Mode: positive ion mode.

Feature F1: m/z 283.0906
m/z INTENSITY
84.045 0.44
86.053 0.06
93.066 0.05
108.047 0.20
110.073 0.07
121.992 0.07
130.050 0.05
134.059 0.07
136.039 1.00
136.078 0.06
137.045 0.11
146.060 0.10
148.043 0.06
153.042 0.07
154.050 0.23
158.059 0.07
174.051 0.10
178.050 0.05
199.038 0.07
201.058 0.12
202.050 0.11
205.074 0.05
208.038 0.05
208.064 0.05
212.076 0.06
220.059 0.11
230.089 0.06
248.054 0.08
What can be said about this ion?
Ion C12H15N2O6+, likely [M+H]+ of C12H14N2O6; structure open. Observed at 82 s.
Peak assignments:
  m/z 248.054 C12H10NO5+ loss of H2O + NH3
  m/z 220.059 C11H10NO4+ loss of CH5NO2
  m/z 202.050 C11H8NO3+ loss of CH7NO3
  m/z 178.050 C9H8NO3+
  m/z 158.059 C10H8NO+
  m/z 154.050 C7H8NO3+
  m/z 146.060 C9H8NO+
  m/z 136.039 C7H6NO2+
  m/z 134.059 C8H8NO+
  m/z 130.050 C5H8NO3+
  m/z 93.066 C2H9N2O2+
  m/z 84.045 C4H6NO+

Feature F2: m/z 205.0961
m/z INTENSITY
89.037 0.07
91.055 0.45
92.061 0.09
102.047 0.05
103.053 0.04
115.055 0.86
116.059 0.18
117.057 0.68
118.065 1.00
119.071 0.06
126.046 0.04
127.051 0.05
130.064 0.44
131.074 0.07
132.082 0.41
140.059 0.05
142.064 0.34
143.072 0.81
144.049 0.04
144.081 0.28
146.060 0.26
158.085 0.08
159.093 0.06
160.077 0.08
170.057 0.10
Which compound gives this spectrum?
Tryptophan, C11H12N2O2, [M+H]+, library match (level 2). SMILES NC(Cc1c[nH]c2ccccc12)C(=O)O. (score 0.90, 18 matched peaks). Observed at 150 s.
Peak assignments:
  m/z 146.060 C9H8NO+ loss of C2H5NO
  m/z 144.081 C10H10N+ loss of CH3NO2
  m/z 143.072 C10H9N+•
  m/z 142.064 C10H8N+ loss of CH5NO2
  m/z 130.064 C9H8N+ indolylmethyl (quinolinium)
  m/z 118.065 C8H8N+ from *c1c[nH]c2ccccc12
  m/z 117.057 C8H7N+•
  m/z 115.055 C9H7+ loss of C2H6N2O2
  m/z 103.053 C8H7+
  m/z 91.055 C7H7+
  m/z 89.037 C7H5+

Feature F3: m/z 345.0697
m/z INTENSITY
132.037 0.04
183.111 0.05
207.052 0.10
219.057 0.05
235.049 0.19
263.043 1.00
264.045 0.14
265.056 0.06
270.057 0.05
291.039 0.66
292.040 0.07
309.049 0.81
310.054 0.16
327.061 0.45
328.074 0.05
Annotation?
Ion C16H13N2O7+, likely [M+H]+ of C16H12N2O7; structure open. Observed at 155 s.
Peak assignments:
  m/z 327.061 C16H11N2O6+ loss of H2O
  m/z 309.049 C16H9N2O5+ loss of 2 H2O
  m/z 207.052 C10H9NO4+•

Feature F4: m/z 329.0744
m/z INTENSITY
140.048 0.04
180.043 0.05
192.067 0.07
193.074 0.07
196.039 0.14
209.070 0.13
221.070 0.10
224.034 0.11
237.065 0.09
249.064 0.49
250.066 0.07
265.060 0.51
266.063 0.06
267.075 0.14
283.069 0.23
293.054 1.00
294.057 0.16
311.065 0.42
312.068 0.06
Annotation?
Ion C16H13N2O6+, likely [M+H]+ of C16H12N2O6; structure open. Observed at 162 s.
Ranked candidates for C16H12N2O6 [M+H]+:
  11% Actinocin, Cc1c2oc3c(C)ccc(C(=O)O)c3nc-2c(C(=O)O)c(N)c1=O
  89% not listed
Peak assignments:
  m/z 311.065 C16H11N2O5+ loss of H2O
  m/z 293.054 C16H9N2O4+ loss of 2 H2O
  m/z 283.069 C15H11N2O4+ loss of CH2O2
  m/z 267.075 C15H11N2O3+ loss of CH2O3
  m/z 265.060 C15H9N2O3+ loss of CH2O2 + H2O
  m/z 249.064 C15H9N2O2+ loss of CH4O4
  m/z 237.065 C14H9N2O2+ loss of C2H4O4
  m/z 221.070 C14H9N2O+
  m/z 209.070 C13H9N2O+
  m/z 193.074 C13H9N2+
  m/z 140.048 C10H6N+

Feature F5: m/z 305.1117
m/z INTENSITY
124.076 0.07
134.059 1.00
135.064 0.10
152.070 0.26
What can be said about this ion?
Ion C15H17N2O5+, likely [M+H]+ of C15H16N2O5; structure open. Observed at 168 s.
Peak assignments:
  m/z 152.070 C8H10NO2+
  m/z 134.059 C8H8NO+
  m/z 124.076 C7H10NO+

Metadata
Mass spectrometer: maXis
Study design: Fecal sample LC-MS/MS data from patients with varying inflammatory bowel disease severity.
Run type: blank
Dataset: IBD Severity
Repository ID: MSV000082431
